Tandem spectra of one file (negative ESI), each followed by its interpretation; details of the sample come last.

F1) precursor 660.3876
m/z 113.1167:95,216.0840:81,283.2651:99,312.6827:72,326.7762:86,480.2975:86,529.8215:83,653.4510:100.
Unassigned. Observed at 4.2 min. Collision energy 30.

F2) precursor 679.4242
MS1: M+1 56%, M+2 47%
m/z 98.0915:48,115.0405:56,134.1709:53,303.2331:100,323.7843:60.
Unknown. Observed at 4.1 min. Collision energy 30.

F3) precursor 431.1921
m/z 57.0346:22 = C3H5O-,59.0138:100 = C2H3O2-,60.9493:20,87.0085:52 = C3H3O3-,143.0717:28 = C7H11O3-,352.1377:27.
Ion formula C20H31O10-; adduct and structure open. Estimated probability 0.95. Observed at 4.2 min. Collision energy 30.

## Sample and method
Acquired on: Thermo Orbitrap ID-X Tribrid
Preparation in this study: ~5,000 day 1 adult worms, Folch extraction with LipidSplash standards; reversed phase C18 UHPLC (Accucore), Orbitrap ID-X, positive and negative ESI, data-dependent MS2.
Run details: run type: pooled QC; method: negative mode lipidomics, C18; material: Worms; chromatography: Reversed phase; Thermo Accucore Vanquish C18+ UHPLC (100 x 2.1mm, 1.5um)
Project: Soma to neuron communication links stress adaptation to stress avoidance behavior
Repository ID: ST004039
